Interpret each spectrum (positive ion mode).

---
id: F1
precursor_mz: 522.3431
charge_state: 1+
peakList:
  522.3434: 1.00  # C29H48NO7+ precursor
  504.3326: 0.19  # C29H46NO6+ (loss of H2O)
  486.3214: 0.05  # C29H44NO5+ (loss of 2 H2O)
  434.3264: 0.17
  416.3166: 0.07  # C26H42NO3+ (loss of C3H6O4)
  110.0968: 0.65  # C7H12N+
  109.0653: 0.03  # C7H9O+
  93.0704: 0.04  # C7H9+
  81.0704: 0.03
  58.0386: 0.05
Assignment: Ion formula C29H48NO7+; adduct and structure open. Retention 417 s.

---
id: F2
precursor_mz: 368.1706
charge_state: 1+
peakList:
  368.1740: 0.11  # C18H26NO7+ precursor
  336.1448: 0.09  # C17H22NO6+ (loss of CH4O)
  304.1184: 0.07  # C16H18NO5+ (loss of C2H8O2)
  294.1337: 0.28  # C15H20NO5+ (loss of C3H6O2)
  276.1243: 0.02
  262.1075: 1.00  # C14H16NO4+ (loss of C4H10O3)
  220.0970: 0.07  # C12H14NO3+ (loss of C6H12O4)
  139.0393: 0.02
Assignment: Ion formula C18H26NO7+; adduct and structure open. Retention 417 s.

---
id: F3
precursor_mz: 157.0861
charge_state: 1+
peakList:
  143.0704: 0.35  # C7H11O3+ (loss of CH2)
  142.0780: 0.03
  125.0599: 0.10  # C7H9O2+ (loss of CH4O)
  111.0808: 0.49  # C7H11O+ (loss of CH2O2)
  97.1016: 0.05
  97.0652: 0.28  # C6H9O+ (loss of C2H4O2)
  87.0810: 0.07  # C5H11O+ (loss of C3H2O2)
  81.0341: 0.07  # C5H5O+ (loss of C3H8O2)
  79.0548: 0.26  # C6H7+ (loss of C2H6O3)
  69.0706: 1.00  # C5H9+ (loss of C3H4O3)
Assignment: Ion formula C8H13O3+; adduct and structure open. Retention 418 s.

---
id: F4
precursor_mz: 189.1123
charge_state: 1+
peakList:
  175.0967: 0.19  # C8H15O4+ (loss of CH2)
  161.0962: 0.38
  147.0806: 0.20
  143.0702: 1.00  # C7H11O3+ (loss of C2H6O)
  129.0913: 0.26  # C7H13O2+ (loss of C2H4O2)
  119.0858: 0.18
  111.0808: 0.83  # C7H11O+ (loss of C2H6O3)
  105.0703: 0.18  # C8H9+ (loss of CH8O4)
  97.0653: 0.33  # C6H9O+ (loss of C3H8O3)
  69.0706: 0.73  # C5H9+ (loss of C4H8O4)
Assignment: Ion C9H17O4+, likely [M+H]+ of C9H16O4; structure open. Retention 418 s.

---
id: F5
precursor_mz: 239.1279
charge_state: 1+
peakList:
  239.1261: 1.00  # C13H19O4+ precursor
  207.1017: 0.75  # C12H15O3+ (loss of CH4O)
  179.1067: 0.57  # C11H15O2+ (loss of C2H4O2)
  179.0712: 0.21  # C10H11O3+ (loss of C3H8O)
  161.0963: 0.37  # C11H13O+ (loss of C2H6O3)
  151.0755: 0.15  # C9H11O2+ (loss of C4H8O2)
  133.1014: 0.16  # C10H13+ (loss of C3H6O4)
  123.0443: 0.18  # C7H7O2+ (loss of C6H12O2)
  119.0858: 0.16  # C9H11+ (loss of C4H8O4)
  101.0601: 0.14
Assignment: Level 3: related to the [M+H]+ ion of Methyl jasmonate, CCC=CCC1C(=O)CCC1CC(=O)OC, with +O -H2 (+13.9793 Da). Formula C13H18O4, [M+H]+. Treat the relationship as a lead only. Retention 419 s.

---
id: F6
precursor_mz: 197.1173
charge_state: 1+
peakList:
  197.1172: 0.40  # C11H17O3+ precursor
  179.1067: 0.39  # C11H15O2+ (loss of H2O)
  165.0911: 0.55  # C10H13O2+ (loss of CH4O)
  147.0805: 0.28  # C10H11O+ (loss of CH6O2)
  137.0962: 0.84  # C9H13O+ (loss of C2H4O2)
  135.1169: 0.18
  123.0806: 0.39  # C8H11O+ (loss of C3H6O2)
  119.0858: 1.00  # C9H11+ (loss of C2H6O3)
  109.1015: 0.20  # C8H13+ (loss of C3H4O3)
  95.0859: 0.20  # C7H11+ (loss of C4H6O3)
Assignment: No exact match. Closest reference: Methyl jasmonate, CCC=CCC1C(=O)CCC1CC(=O)OC ([M+H]+ 225.1485), shifted by -28.0313 (-C2H4). Ion C11H17O3+, neutral C11H16O3. Treat the relationship as a lead only. Retention 420 s.

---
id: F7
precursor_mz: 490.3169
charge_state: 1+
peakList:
  490.3167: 1.00  # C28H44NO6+ precursor
  472.3062: 0.36  # C28H42NO5+ (loss of H2O)
  462.3223: 0.03
  454.2948: 0.03
  416.3167: 0.09  # C26H42NO3+ (loss of C2H2O3)
  150.1280: 0.03
  114.0917: 0.04  # C6H12NO+
  110.0968: 0.94  # C7H12N+
  93.0703: 0.03
  81.0705: 0.04
Assignment: Ion formula C28H44NO6+; adduct and structure open. Retention 421 s.

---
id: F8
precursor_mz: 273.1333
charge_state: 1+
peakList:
  241.1058: 0.45
  223.0962: 0.44
  205.0861: 0.55  # C12H13O3+ (loss of CH8O3)
  177.0912: 0.75  # C11H13O2+ (loss of C2H8O4)
  163.0755: 1.00  # C10H11O2+ (loss of C3H10O4)
  155.0705: 0.51  # C8H11O3+ (loss of C5H10O3)
  135.0806: 0.75  # C9H11O+ (loss of C4H10O5)
  121.0651: 0.49  # C8H9O+ (loss of C5H12O5)
  107.0859: 0.60  # C8H11+ (loss of C5H10O6)
  95.0860: 0.63  # C7H11+ (loss of C6H10O6)
Assignment: Ion C13H21O6+, likely [M+H]+ of C13H20O6; structure open. Retention 422 s.

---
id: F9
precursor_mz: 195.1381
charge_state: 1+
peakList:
  195.1381: 0.50  # C12H19O2+ precursor
  177.1275: 0.47  # C12H17O+ (loss of H2O)
  137.0962: 0.61  # C9H13O+ (loss of C3H6O)
  135.1169: 0.56  # C10H15+ (loss of C2H4O2)
  135.0806: 0.80  # C9H11O+ (loss of C3H8O)
  121.1014: 0.42  # C9H13+ (loss of C3H6O2)
  119.0858: 1.00  # C9H11+ (loss of C3H8O2)
  107.0859: 0.46  # C8H11+ (loss of C4H8O2)
  95.0496: 0.59  # C6H7O+ (loss of C6H12O)
  93.0704: 0.38  # C7H9+ (loss of C5H10O2)
Assignment: Ion formula C12H19O2+; adduct and structure open. Retention 422 s.

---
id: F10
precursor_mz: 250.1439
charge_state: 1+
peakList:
  250.1439: 1.00  # C14H20NO3+ precursor
  218.0818: 0.03
  191.1305: 0.06  # C12H17NO+•
  190.1226: 0.32  # C12H16NO+ (loss of C2H4O2)
  172.1115: 0.03
  162.1276: 0.05  # C11H16N+ (loss of C3H4O3)
  162.0909: 0.07  # C10H12NO+ (loss of C4H8O2)
  134.0964: 0.04  # C9H12N+ (loss of C5H8O3)
  97.0653: 0.19  # C6H9O+ (loss of C8H11NO2)
  69.0706: 0.07  # C5H9+ (loss of C9H11NO3)
Assignment: Ion formula C14H20NO3+; adduct and structure open. Retention 424 s.

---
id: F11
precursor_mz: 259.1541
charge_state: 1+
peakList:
  245.1385: 1.00  # C12H21O5+ (loss of CH2)
  227.1278: 0.28  # C12H19O4+ (loss of CH4O)
  191.1069: 0.11  # C12H15O2+ (loss of CH8O3)
  185.1173: 0.15  # C10H17O3+ (loss of C3H6O2)
  181.1225: 0.12  # C11H17O2+ (loss of C2H6O3)
  163.1119: 0.31  # C11H15O+ (loss of C2H8O4)
  145.1014: 0.14  # C11H13+ (loss of C2H10O5)
  139.1119: 0.23  # C9H15O+ (loss of C4H8O4)
  135.1170: 0.16  # C10H15+ (loss of C3H8O5)
  121.1015: 0.46  # C9H13+ (loss of C4H10O5)
Assignment: Ion C13H23O5+, likely [M+H]+ of C13H22O5; structure open. Retention 424 s.

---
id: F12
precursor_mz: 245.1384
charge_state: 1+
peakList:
  245.1385: 1.00  # C12H21O5+ precursor
  227.1275: 0.39
  185.1173: 0.26  # C10H17O3+ (loss of C2H4O2)
  181.0861: 0.32  # C10H13O3+ (loss of C2H8O2)
  163.1119: 0.46  # C11H15O+ (loss of CH6O4)
  153.0911: 0.82  # C9H13O2+ (loss of C3H8O3)
  139.1118: 0.35  # C9H15O+ (loss of C3H6O4)
  135.1170: 0.26  # C10H15+ (loss of C2H6O5)
  121.1015: 0.79  # C9H13+ (loss of C3H8O5)
  107.0859: 0.27  # C8H11+ (loss of C4H10O5)
Assignment: Ion formula C12H21O5+; adduct and structure open. Retention 424 s.

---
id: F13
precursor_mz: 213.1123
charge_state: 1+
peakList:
  199.0966: 0.13  # C10H15O4+ (loss of CH2)
  181.0860: 0.30  # C10H13O3+ (loss of CH4O)
  163.0754: 0.13  # C10H11O2+ (loss of CH6O2)
  153.0911: 1.00  # C9H13O2+ (loss of C2H4O2)
  135.0805: 0.19  # C9H11O+ (loss of C2H6O3)
  125.0963: 0.53  # C8H13O+ (loss of C3H4O3)
  117.0702: 0.06
  107.0859: 0.28  # C8H11+ (loss of C3H6O4)
  93.0703: 0.09  # C7H9+ (loss of C4H8O4)
  55.0186: 0.09  # C3H3O+ (loss of C8H14O3)
Assignment: Level 3: related to the [M+H-H2O]+ ion of Genipin, COC(=O)C1=COC(O)C2C(CO)=CCC12, with +H4 (+4.0313 Da). That gives C11H17O4+. The scaffold is a hypothesis. Retention 425 s.

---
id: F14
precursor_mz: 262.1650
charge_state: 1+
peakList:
  230.1166: 0.04
  213.1123: 0.54  # C11H17O4+ (loss of CH7NO)
  199.0966: 0.35  # C10H15O4+ (loss of C2H9NO)
  185.1173: 0.06  # C10H17O3+ (loss of C2H7NO2)
  181.0860: 0.62  # C10H13O3+ (loss of C2H11NO2)
  167.1068: 0.10  # C10H15O2+ (loss of C2H9NO3)
  153.0912: 1.00  # C9H13O2+ (loss of C3H11NO3)
  135.0806: 0.13  # C9H11O+ (loss of C3H13NO4)
  125.0964: 0.14  # C8H13O+ (loss of C4H11NO4)
  107.0859: 0.13  # C8H11+ (loss of C4H13NO5)
Assignment: Ion C12H24NO5+, likely [M+NH4]+ of C12H20O5; structure open. Retention 425 s.
Structure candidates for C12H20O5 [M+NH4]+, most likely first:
  dimethyl 4-oxodecanedioate, COC(=O)CCCCCC(=O)CCC(=O)OC 0.42
  dimethyl 5-oxodecanedioate, COC(=O)CCCCC(=O)CCCC(=O)OC 0.04
  none of these 0.54

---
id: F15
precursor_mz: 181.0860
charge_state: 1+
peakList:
  181.0861: 0.65  # C10H13O3+ precursor
  153.0911: 0.64  # C9H13O2+ (loss of CO)
  135.0806: 0.40  # C9H11O+ (loss of CH2O2)
  125.0963: 1.00  # C8H13O+ (loss of C2O2)
  121.1014: 0.21
  117.0701: 0.23  # C9H9+ (loss of CH2O2 + H2O)
  107.0859: 0.48  # C8H11+ (loss of C2H2O3)
  93.0703: 0.28  # C7H9+ (loss of C3H4O3)
  79.0548: 0.22  # C6H7+ (loss of C4H6O3)
  55.0186: 0.38  # C3H3O+ (loss of C7H10O2)
Assignment: Ion formula C10H13O3+; adduct and structure open. May be an in-source fragment of F12. Retention 426 s.

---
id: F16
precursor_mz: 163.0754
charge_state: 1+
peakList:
  163.0754: 1.00  # C10H11O2+ precursor
  145.0649: 0.24  # C10H9O+ (loss of H2O)
  140.0299: 0.33
  135.0806: 0.34  # C9H11O+ (loss of CO)
  121.0650: 0.17  # C8H9O+ (loss of C2H2O)
  117.0702: 0.23  # C9H9+ (loss of CH2O2)
  107.0859: 0.29  # C8H11+ (loss of C2O2)
  105.0339: 0.27  # C7H5O+ (loss of C3H6O)
  93.0703: 0.18  # C7H9+ (loss of C3H2O2)
  79.0548: 0.16  # C6H7+ (loss of C4H4O2)
Assignment: Ion formula C10H11O2+; adduct and structure open. Retention 426 s.

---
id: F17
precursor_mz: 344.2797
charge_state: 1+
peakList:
  277.2162: 0.33  # C18H29O2+ (loss of CH9NO2)
  203.1279: 0.84  # C10H19O4+ (loss of C9H19N)
  153.0912: 0.22  # C9H13O2+ (loss of C10H25NO2)
  135.0807: 0.23  # C9H11O+
  125.0964: 1.00  # C8H13O+
  107.0860: 0.31  # C8H11+
  99.0809: 0.92  # C6H11O+
  97.1017: 0.54  # C7H13+
  83.0861: 0.19  # C6H11+
  71.0862: 0.73  # C5H11+
Assignment: Ion formula C19H38NO4+; adduct and structure open. Class: Fatty Acyls. Retention 428 s.

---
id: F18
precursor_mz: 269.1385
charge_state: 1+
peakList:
  269.1370: 0.10  # C14H21O5+ precursor
  237.1121: 0.46  # C13H17O4+ (loss of CH4O)
  209.1165: 0.15
  195.1017: 1.00  # C11H15O3+ (loss of C3H6O2)
  177.0912: 0.13  # C11H13O2+ (loss of C3H8O3)
  167.1068: 0.25  # C10H15O2+ (loss of C4H6O3)
  149.0962: 0.12  # C10H13O+ (loss of C4H8O4)
  135.0806: 0.07  # C9H11O+ (loss of C5H10O4)
  121.1015: 0.07  # C9H13+ (loss of C5H8O5)
  107.0859: 0.12  # C8H11+ (loss of C6H10O5)
Assignment: Ion C14H21O5+, likely [M+H]+ of C14H20O5; structure open. Retention 429 s.

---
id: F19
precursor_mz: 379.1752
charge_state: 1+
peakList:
  379.1744: 1.00  # C20H27O7+ precursor
  347.1493: 0.42  # C19H23O6+ (loss of CH4O)
  329.1388: 0.27  # C19H21O5+ (loss of CH6O2)
  301.1434: 0.45  # C18H21O4+ (loss of C2H6O3)
  287.1279: 0.33  # C17H19O4+ (loss of C3H8O3)
  269.1173: 0.30  # C17H17O3+ (loss of C3H10O4)
  259.1326: 0.29
  245.1171: 0.29  # C15H17O3+ (loss of C5H10O4)
  241.1223: 0.34  # C16H17O2+ (loss of C4H10O5)
  227.1065: 0.27  # C15H15O2+ (loss of C5H12O5)
Assignment: Ion C20H27O7+, likely [M+H]+ of C20H26O7; structure open. Retention 434 s.

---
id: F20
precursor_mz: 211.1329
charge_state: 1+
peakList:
  211.1324: 0.65  # C12H19O3+ precursor
  183.1381: 0.27  # C11H19O2+ (loss of CO)
  179.1068: 1.00  # C11H15O2+ (loss of CH4O)
  165.1275: 0.16  # C11H17O+ (loss of CH2O2)
  161.0962: 0.18  # C11H13O+ (loss of CH6O2)
  151.1119: 0.66  # C10H15O+ (loss of C2H4O2)
  147.1170: 0.17  # C11H15+ (loss of CH2O2 + H2O)
  133.1013: 0.51  # C10H13+ (loss of C2H6O3)
  107.0859: 0.17  # C8H11+ (loss of C4H8O3)
  105.0702: 0.17  # C8H9+ (loss of C4H10O3)
Assignment: Ion formula C12H19O3+; adduct and structure open. Retention 437 s.

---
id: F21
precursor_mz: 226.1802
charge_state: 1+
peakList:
  226.1802: 1.00  # C13H24NO2+ precursor
  198.1853: 0.13
  180.1748: 0.72  # C12H22N+ (loss of CH2O2)
  163.1482: 0.37  # C12H19+ (loss of CH5NO2)
  121.1015: 0.18  # C9H13+ (loss of C4H11NO2)
  107.0860: 0.18  # C8H11+ (loss of C5H13NO2)
  97.1016: 0.20  # C7H13+ (loss of C6H11NO2)
  95.0860: 0.23  # C7H11+ (loss of C6H13NO2)
  83.0861: 0.30  # C6H11+ (loss of C7H13NO2)
  81.0705: 0.28  # C6H9+ (loss of C7H15NO2)
Assignment: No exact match. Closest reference: FA 13:1;O2 ([M+H-H2O]+ 227.1642), shifted by -0.9840 (+HN -O). That gives C13H24NO2+. Likely change: O replaced by NH (such as acid to amide). The link is tentative. Retention 439 s.

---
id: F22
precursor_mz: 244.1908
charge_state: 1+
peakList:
  226.1802: 1.00  # C13H24NO2+ (loss of H2O)
  181.1590: 0.06  # C12H21O+ (loss of CH5NO2)
  180.1748: 0.24  # C12H22N+ (loss of CH2O2 + H2O)
  163.1482: 0.15  # C12H19+ (loss of CH7NO3)
  121.1014: 0.05  # C9H13+ (loss of C4H13NO3)
  107.0858: 0.06  # C8H11+ (loss of C5H15NO3)
  97.1016: 0.06  # C7H13+ (loss of C6H13NO3)
  95.0860: 0.08  # C7H11+ (loss of C6H15NO3)
  83.0861: 0.08  # C6H11+ (loss of C7H15NO3)
  81.0705: 0.09  # C6H9+ (loss of C7H17NO3)
Assignment: Ion C13H26NO3+, likely [M+H]+ of C13H25NO3; structure open. Class: Fatty Acyls. Retention 439 s.
Structure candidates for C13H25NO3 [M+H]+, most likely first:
  13-amino-13-oxotridecanoic acid, NC(=O)CCCCCCCCCCCC(=O)O (in silico) 0.21
  none of these 0.79

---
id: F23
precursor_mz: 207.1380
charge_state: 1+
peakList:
  207.1376: 1.00  # C13H19O2+ precursor
  189.1275: 0.21  # C13H17O+ (loss of H2O)
  165.1276: 0.13  # C11H17O+ (loss of C2H2O)
  151.0754: 0.57  # C9H11O2+ (loss of C4H8)
  147.1169: 0.26  # C11H15+ (loss of C2H4O2)
  147.0806: 0.22  # C10H11O+ (loss of C3H8O)
  119.0858: 0.20  # C9H11+ (loss of C4H8O2)
  109.0651: 0.13  # C7H9O+ (loss of C6H10O)
  105.0703: 0.13  # C8H9+ (loss of C5H10O2)
  95.0496: 0.14  # C6H7O+ (loss of C7H12O)
Assignment: Ion formula C13H19O2+; adduct and structure open. Retention 439 s.

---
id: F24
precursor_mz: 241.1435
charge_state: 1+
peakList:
  181.0860: 0.32  # C10H13O3+ (loss of C3H8O)
  169.0861: 0.29  # C9H13O3+ (loss of C4H8O)
  167.1069: 0.33  # C10H15O2+ (loss of C3H6O2)
  141.0911: 1.00  # C8H13O2+ (loss of C5H8O2)
  123.0807: 0.26  # C8H11O+ (loss of C5H10O3)
  121.0650: 0.35  # C8H9O+ (loss of C5H12O3)
  111.0807: 0.32  # C7H11O+ (loss of C6H10O3)
  109.0651: 0.54  # C7H9O+ (loss of C6H12O3)
  99.0445: 0.99  # C5H7O2+ (loss of C8H14O2)
  81.0705: 0.27  # C6H9+ (loss of C7H12O4)
Assignment: Ion formula C13H21O4+; adduct and structure open. Retention 440 s.

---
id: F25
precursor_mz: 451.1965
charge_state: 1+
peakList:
  451.1993: 1.00  # C23H31O9+ precursor
  419.1769: 0.19
  401.1615: 0.18  # C22H25O7+ (loss of CH6O2)
  373.1657: 0.20  # C21H25O6+ (loss of C2H6O3)
  359.1491: 0.18  # C20H23O6+ (loss of C3H8O3)
  355.1543: 0.18  # C21H23O5+ (loss of C2H8O4)
  341.1381: 0.18
  313.1431: 0.18
  299.1278: 0.19  # C18H19O4+ (loss of C5H12O5)
  253.1235: 0.24  # C17H17O2+ (loss of C6H14O7)
Assignment: Ion formula C23H31O9+; adduct and structure open. Retention 442 s.

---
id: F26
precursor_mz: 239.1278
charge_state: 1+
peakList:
  239.1278: 0.62  # C13H19O4+ precursor
  221.1167: 0.35
  207.1016: 0.87  # C12H15O3+ (loss of CH4O)
  179.1067: 1.00  # C11H15O2+ (loss of C2H4O2)
  179.0707: 0.51  # C10H11O3+ (loss of C3H8O)
  163.0753: 0.44  # C10H11O2+ (loss of C3H8O2)
  161.0962: 0.55  # C11H13O+ (loss of C2H6O3)
  133.1013: 0.49  # C10H13+ (loss of C3H6O4)
  105.0338: 0.44  # C7H5O+ (loss of C6H14O3)
  59.0499: 0.42
Assignment: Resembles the [M+H]+ spectrum of Methyl jasmonate (CCC=CCC1C(=O)CCC1CC(=O)OC, m/z 225.1485); the precursor differs by +O -H2. Ion C13H19O4+, neutral C13H18O4. Treat the relationship as a lead only. Retention 443 s.

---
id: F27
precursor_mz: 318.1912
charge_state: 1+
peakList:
  283.1537: 0.09
  258.1336: 0.08  # C12H20NO5+ (loss of C3H8O)
  251.1278: 1.00  # C14H19O4+ (loss of CH9NO2)
  237.1123: 0.15  # C13H17O4+ (loss of C2H11NO2)
  219.1017: 0.28  # C13H15O3+ (loss of C2H13NO3)
  209.1173: 0.29  # C12H17O3+ (loss of C3H11NO3)
  195.1018: 0.11
  191.1068: 0.26  # C12H15O2+ (loss of C3H13NO4)
  177.0911: 0.21
  173.0963: 0.06  # C12H13O+ (loss of C3H15NO5)
Assignment: Ion C15H28NO6+, likely [M+NH4]+ of C15H24O6; structure open. Retention 444 s.

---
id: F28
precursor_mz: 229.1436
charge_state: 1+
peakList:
  215.1280: 0.24  # C11H19O4+ (loss of CH2)
  201.0909: 0.14
  179.1067: 1.00  # C11H15O2+ (loss of CH6O2)
  169.1013: 0.19
  161.0961: 0.15  # C11H13O+ (loss of CH8O3)
  151.1118: 0.68  # C10H15O+ (loss of C2H6O3)
  137.0598: 0.39
  133.1013: 0.53  # C10H13+ (loss of C2H8O4)
  109.1015: 0.16  # C8H13+ (loss of C4H8O4)
  109.0651: 0.24  # C7H9O+ (loss of C5H12O3)
Assignment: Ion C12H21O4+, likely [M+H]+ of C12H20O4; structure open. Retention 445 s.

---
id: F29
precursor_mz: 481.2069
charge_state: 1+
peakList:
  481.2067: 1.00  # C24H33O10+ precursor
  463.1935: 0.20
  403.1780: 0.21
  371.1505: 0.22  # C21H23O6+ (loss of C3H10O4)
  357.1331: 0.21
  353.1383: 0.19
  343.1543: 0.24  # C20H23O5+ (loss of C4H10O5)
  283.1331: 0.22  # C18H19O3+ (loss of C6H14O7)
  211.1123: 0.18  # C15H15O+
  151.0754: 0.18  # C9H11O2+
Assignment: Ion formula C24H33O10+; adduct and structure open. Another ion of the same compound would help confirm this. Retention 452 s.

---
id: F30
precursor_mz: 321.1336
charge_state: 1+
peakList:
  321.1322: 0.34  # C17H21O6+ precursor
  289.1073: 0.55  # C16H17O5+ (loss of CH4O)
  261.1114: 0.08
  243.1384: 0.06  # C16H19O2+ (loss of CH2O4)
  243.1019: 0.07  # C15H15O3+ (loss of C2H6O3)
  229.0862: 0.07  # C14H13O3+ (loss of C3H8O3)
  217.0497: 1.00  # C12H9O4+ (loss of C5H12O2)
  215.1070: 0.09  # C14H15O2+ (loss of C3H6O4)
  201.0912: 0.10  # C13H13O2+ (loss of C4H8O4)
  187.1118: 0.07  # C13H15O+ (loss of C4H6O5)
Assignment: Ion formula C17H21O6+; adduct and structure open. Retention 452 s.

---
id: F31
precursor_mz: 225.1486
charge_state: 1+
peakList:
  193.1225: 0.73  # C12H17O2+ (loss of CH4O)
  165.1275: 0.39  # C11H17O+ (loss of C2H4O2)
  165.0912: 0.37  # C10H13O2+ (loss of C3H8O)
  147.1170: 0.43  # C11H15+ (loss of C2H6O3)
  137.0962: 0.51  # C9H13O+ (loss of C4H8O2)
  119.0858: 0.30  # C9H11+ (loss of C4H10O3)
  109.0651: 1.00  # C7H9O+ (loss of C6H12O2)
  105.0703: 0.21  # C8H9+ (loss of C5H12O3)
  95.0496: 0.36  # C6H7O+ (loss of C7H14O2)
  57.0343: 0.40  # C3H5O+ (loss of C10H16O2)
Assignment: Ion C13H21O3+, likely [M+H]+ of C13H20O3; structure open. Retention 454 s.

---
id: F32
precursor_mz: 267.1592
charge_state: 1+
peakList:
  267.1590: 0.77  # C15H23O4+ precursor
  235.1328: 0.89  # C14H19O3+ (loss of CH4O)
  217.1224: 0.51  # C14H17O2+ (loss of CH6O2)
  207.1379: 1.00  # C13H19O2+ (loss of C2H4O2)
  207.1016: 0.29  # C12H15O3+ (loss of C3H8O)
  193.1224: 0.34  # C12H17O2+ (loss of C3H6O2)
  189.1275: 0.25  # C13H17O+ (loss of C2H6O3)
  161.0963: 0.17  # C11H13O+ (loss of C4H10O3)
  151.0755: 0.17  # C9H11O2+ (loss of C6H12O2)
  97.0652: 0.29  # C6H9O+ (loss of C9H14O3)
Assignment: Ion formula C15H23O4+; adduct and structure open. Retention 455 s.

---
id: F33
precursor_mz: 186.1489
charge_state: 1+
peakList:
  186.1491: 0.51  # C10H20NO2+ precursor
  154.1228: 1.00  # C9H16NO+ (loss of CH4O)
  137.0963: 0.13  # C9H13O+ (loss of CH7NO)
  119.0859: 0.09  # C9H11+ (loss of CH9NO2)
  109.1016: 0.34  # C8H13+ (loss of C2H7NO2)
  95.0861: 0.11  # C7H11+ (loss of C3H9NO2)
  93.0704: 0.06  # C7H9+ (loss of C3H11NO2)
  69.0706: 0.16  # C5H9+ (loss of C5H11NO2)
  67.0550: 0.12  # C5H7+ (loss of C5H13NO2)
  56.0503: 0.30  # C3H6N+ (loss of C7H14O2)
Assignment: Ion formula C10H20NO2+; adduct and structure open. Retention 458 s.

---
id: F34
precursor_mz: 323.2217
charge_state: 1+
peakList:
  323.2242: 0.24  # C19H31O4+ precursor
  305.2112: 0.27  # C19H29O3+ (loss of H2O)
  263.1274: 0.24
  245.1171: 0.24
  231.1017: 0.26
  203.1071: 0.27
  121.1015: 0.25  # C9H13+
  109.0652: 1.00  # C7H9O+
  107.0859: 0.22  # C8H11+
  81.0705: 0.85  # C6H9+
Assignment: Ion formula C19H31O4+; adduct and structure open. Retention 459 s.

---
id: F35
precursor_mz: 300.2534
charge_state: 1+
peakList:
  300.2561: 0.07  # C17H34NO3+ precursor
  242.2108: 0.03
  186.1491: 1.00  # C10H20NO2+ (loss of C7H14O)
  168.1385: 0.05  # C10H18NO+ (loss of C7H16O2)
  154.1228: 0.29  # C9H16NO+ (loss of C8H18O2)
  114.1281: 0.79  # C7H16N+ (loss of C10H18O3)
  109.1014: 0.05  # C8H13+ (loss of C9H21NO3)
  100.1124: 0.12  # C6H14N+
  69.0705: 0.03
  56.0501: 0.06  # C3H6N+
Assignment: Ion formula probably C17H34NO3+. Retention 459 s.

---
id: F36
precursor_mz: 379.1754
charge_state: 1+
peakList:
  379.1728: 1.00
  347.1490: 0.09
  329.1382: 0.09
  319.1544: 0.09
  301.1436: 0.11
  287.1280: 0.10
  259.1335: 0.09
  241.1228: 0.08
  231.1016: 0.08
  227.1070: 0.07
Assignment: Unassigned. Retention 460 s.

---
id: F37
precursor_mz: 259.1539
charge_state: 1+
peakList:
  213.1118: 0.62  # C11H17O4+ (loss of C2H6O)
  199.1121: 0.23
  195.1018: 1.00  # C11H15O3+ (loss of C2H8O2)
  181.1225: 0.24  # C11H17O2+ (loss of C2H6O3)
  167.1070: 0.43  # C10H15O2+ (loss of C3H8O3)
  153.0912: 0.58  # C9H13O2+ (loss of C4H10O3)
  149.0963: 0.54  # C10H13O+ (loss of C3H10O4)
  131.0858: 0.53  # C10H11+ (loss of C3H12O5)
  121.1015: 0.34  # C9H13+ (loss of C4H10O5)
  107.0860: 0.27  # C8H11+ (loss of C5H12O5)
Assignment: Ion C13H23O5+, likely [M+H]+ of C13H22O5; structure open. Retention 461 s.

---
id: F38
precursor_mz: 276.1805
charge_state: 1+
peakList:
  227.1279: 0.71  # C12H19O4+ (loss of CH7NO)
  216.1043: 0.12
  213.1123: 0.69  # C11H17O4+ (loss of C2H9NO)
  195.1018: 1.00  # C11H15O3+ (loss of C2H11NO2)
  181.1224: 0.26  # C11H17O2+ (loss of C2H9NO3)
  167.1070: 0.27  # C10H15O2+ (loss of C3H11NO3)
  153.0911: 0.31
  149.0962: 0.33  # C10H13O+ (loss of C3H13NO4)
  131.0857: 0.28  # C10H11+ (loss of C3H15NO5)
  121.1015: 0.15  # C9H13+ (loss of C4H13NO5)
Assignment: Ion C13H26NO5+, likely [M+NH4]+ of C13H22O5; structure open. Retention 461 s.
Structure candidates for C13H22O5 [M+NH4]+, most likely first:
  dimethyl 4-oxoundecanedioate, COC(=O)CCCCCCC(=O)CCC(=O)OC 0.43
  dimethyl 6-oxoundecanedioate, COC(=O)CCCCC(=O)CCCCC(=O)OC 0.09
  dimethyl 5-oxoundecanedioate, COC(=O)CCCCCC(=O)CCCC(=O)OC 0.06
  dimethyl 2-(4-oxobutyl)heptanedioate, COC(=O)CCCCC(CCCC=O)C(=O)OC 0.06
  none of these 0.36

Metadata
Source given for the study: dissolved organic matter
Instrument: Q Exactive Plus
Preparation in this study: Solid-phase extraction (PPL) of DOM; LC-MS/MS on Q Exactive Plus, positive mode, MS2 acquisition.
Study design: An interlaboratory study of dissolved organic matter (DOM) analysed by LC-MS/MS. Sample types appear to include a DOM extract (A), dilutions or mixtures with M (A5M, A15M, A45M), M alone, and a solid-phase extraction blank. Triplicate injections per sample.
Material: dissolved organic matter, PPL extract
Dataset: NIOZ data for DOM interlaboratory study
